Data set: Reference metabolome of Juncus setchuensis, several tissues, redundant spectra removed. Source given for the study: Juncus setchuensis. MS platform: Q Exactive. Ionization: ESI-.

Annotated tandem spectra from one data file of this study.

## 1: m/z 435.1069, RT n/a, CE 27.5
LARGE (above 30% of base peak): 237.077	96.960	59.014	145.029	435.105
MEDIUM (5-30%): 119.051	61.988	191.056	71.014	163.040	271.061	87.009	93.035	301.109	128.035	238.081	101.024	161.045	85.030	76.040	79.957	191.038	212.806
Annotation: The ion is C18H24ClO10-.
Peaks: 59.014 C2H3O2-; 71.014 C3H3O2-; 85.030 C4H5O2-; 87.009 C3H3O3-; 93.035 C6H5O-; 101.024 C4H5O3-; 119.051 C8H7O-; 145.029 C9H5O2-; 161.045 C6H9O5-; 163.040 C9H7O3-; 191.056 C7H11O6-; 237.077 C12H13O5-; 271.061 C9H16ClO7-; 301.109 C17H17O5-; 435.105 C18H24ClO10- precursor

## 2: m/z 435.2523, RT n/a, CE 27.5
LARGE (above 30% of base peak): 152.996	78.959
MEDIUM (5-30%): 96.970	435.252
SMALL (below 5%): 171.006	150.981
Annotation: LPA 18:1, C21H41O7P, [M-H]- (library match).
Peaks: 78.959 O3P-; 96.970 H2O4P-; 152.996 C3H6O5P-; 171.006 C3H8O6P-; 435.252 C21H40O7P- precursor

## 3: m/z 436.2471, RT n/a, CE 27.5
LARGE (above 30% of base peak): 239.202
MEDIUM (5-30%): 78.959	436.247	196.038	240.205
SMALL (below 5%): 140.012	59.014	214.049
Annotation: lysophosphatidylethanolamine; LPE 15:1; C20H40NO7P; [M-H]-. The chain is known only by its carbons and double bonds.
Peaks: 78.959 O3P-; 140.012 C2H7NO4P-; 196.038 C5H11NO5P-; 239.202 C15H27O2-; 436.247 C20H39NO7P- precursor

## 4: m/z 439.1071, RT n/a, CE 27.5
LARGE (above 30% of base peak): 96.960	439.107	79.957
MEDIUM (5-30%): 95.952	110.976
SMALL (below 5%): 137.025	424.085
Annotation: Ion C20H23O9S-, likely [M-H]- of C20H24O9S; structure open.
Possible structures for C20H24O9S [M-H]- (probability): COc1cc(CC2COC(c3ccc(O)c(OC)c3)C2COS(=O)(=O)O)ccc1O (in silico) 0.13; COc1cc(C2c3cc(O)c(OC)cc3CC(CO)C2COS(=O)(=O)O)ccc1O 0.05; something else 0.82
Peaks: 96.960 HO4S-; 110.976 CH3O4S-; 439.107 C20H23O9S- precursor

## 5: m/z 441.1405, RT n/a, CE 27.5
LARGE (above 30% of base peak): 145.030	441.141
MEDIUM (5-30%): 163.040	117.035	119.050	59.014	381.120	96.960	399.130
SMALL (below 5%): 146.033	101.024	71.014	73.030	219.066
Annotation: Ion C20H25O11-, likely [M-H]- of C20H26O11; structure open.
Peaks: 59.014 C2H3O2-; 71.014 C3H3O2-; 101.024 C4H5O3-; 117.035 C8H5O-; 119.050 C8H7O-; 145.030 C9H5O2-; 163.040 C9H7O3-; 381.120 C18H21O9-; 399.130 C18H23O10-; 441.141 C20H25O11- precursor

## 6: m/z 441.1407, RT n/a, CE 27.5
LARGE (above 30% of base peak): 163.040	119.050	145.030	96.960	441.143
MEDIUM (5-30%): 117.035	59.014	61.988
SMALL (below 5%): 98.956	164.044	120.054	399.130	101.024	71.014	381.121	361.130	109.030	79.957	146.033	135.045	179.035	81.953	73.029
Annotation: Ion C20H25O11-, likely [M-H]- of C20H26O11; structure open.
Peaks: 59.014 C2H3O2-; 101.024 C4H5O3-; 117.035 C8H5O-; 119.050 C8H7O-; 145.030 C9H5O2-; 163.040 C9H7O3-; 399.130 C18H23O10-; 441.143 C20H25O11- precursor

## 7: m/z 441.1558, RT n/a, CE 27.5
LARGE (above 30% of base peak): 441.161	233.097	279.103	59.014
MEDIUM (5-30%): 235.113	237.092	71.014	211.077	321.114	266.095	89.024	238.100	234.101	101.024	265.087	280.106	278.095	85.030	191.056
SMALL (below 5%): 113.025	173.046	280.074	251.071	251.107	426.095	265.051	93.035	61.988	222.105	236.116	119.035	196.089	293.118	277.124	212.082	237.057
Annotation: No annotation.

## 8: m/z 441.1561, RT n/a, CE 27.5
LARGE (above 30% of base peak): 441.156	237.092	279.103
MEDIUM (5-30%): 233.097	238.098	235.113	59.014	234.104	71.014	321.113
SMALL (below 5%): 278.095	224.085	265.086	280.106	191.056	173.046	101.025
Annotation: Ion C24H25O8-, likely [M-H]- of C24H26O8; structure open.
Peaks: 59.014 C2H3O2-; 71.014 C3H3O2-; 233.097 C17H13O-; 235.113 C17H15O-; 237.092 C16H13O2-; 279.103 C18H15O3-; 321.113 C20H17O4-; 441.156 C24H25O8- precursor

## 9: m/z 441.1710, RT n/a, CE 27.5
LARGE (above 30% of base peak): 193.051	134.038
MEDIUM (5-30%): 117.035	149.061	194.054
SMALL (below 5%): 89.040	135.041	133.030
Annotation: Formula C28H26O5 ([M-H]-), rings plus double bonds: 16. No structure assigned.
Peaks: 89.040 C7H5-; 117.035 C8H5O-; 134.038 C8H6O2-•; 149.061 C9H9O2-; 193.051 C10H9O4-

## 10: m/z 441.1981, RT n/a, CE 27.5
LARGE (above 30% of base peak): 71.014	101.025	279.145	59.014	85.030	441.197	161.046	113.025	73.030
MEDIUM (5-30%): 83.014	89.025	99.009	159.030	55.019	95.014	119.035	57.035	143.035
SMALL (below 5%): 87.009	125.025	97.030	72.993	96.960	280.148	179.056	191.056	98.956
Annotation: The ion is C18H33O12-.
Peaks: 55.019 C3H3O-; 57.035 C3H5O-; 59.014 C2H3O2-; 71.014 C3H3O2-; 73.030 C3H5O2-; 83.014 C4H3O2-; 85.030 C4H5O2-; 87.009 C3H3O3-; 89.025 C3H5O3-; 95.014 C5H3O2-; 99.009 C4H3O3-; 101.025 C4H5O3-; 113.025 C5H5O3-; 119.035 C4H7O4-; 125.025 C6H5O3-; 143.035 C6H7O4-; 159.030 C6H7O5-; 161.046 C6H9O5-; 279.145 C12H23O7-; 441.197 C18H33O12- precursor

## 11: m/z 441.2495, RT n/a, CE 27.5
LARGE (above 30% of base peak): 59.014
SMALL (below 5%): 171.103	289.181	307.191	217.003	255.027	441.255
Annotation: The ion is C23H37O8-.
Peaks: 59.014 C2H3O2-; 441.255 C23H37O8- precursor

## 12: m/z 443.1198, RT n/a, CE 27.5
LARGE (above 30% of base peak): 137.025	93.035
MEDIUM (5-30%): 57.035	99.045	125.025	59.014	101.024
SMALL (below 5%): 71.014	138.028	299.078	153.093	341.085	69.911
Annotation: Ion C19H23O12-, likely [M-H]- of C19H24O12; structure open. Likely class: Saccharolipids.
Possible structures for C19H24O12 [M-H]- (probability): CC(O)(CC(=O)O)CC(=O)OCC1OC(Oc2ccc(C(=O)O)cc2)C(O)C(O)C1O (in silico) 0.13; something else 0.87
Peaks: 57.035 C3H5O-; 59.014 C2H3O2-; 93.035 C6H5O-; 99.045 C5H7O2-; 101.024 C4H5O3-; 125.025 C6H5O3-; 137.025 C7H5O3-
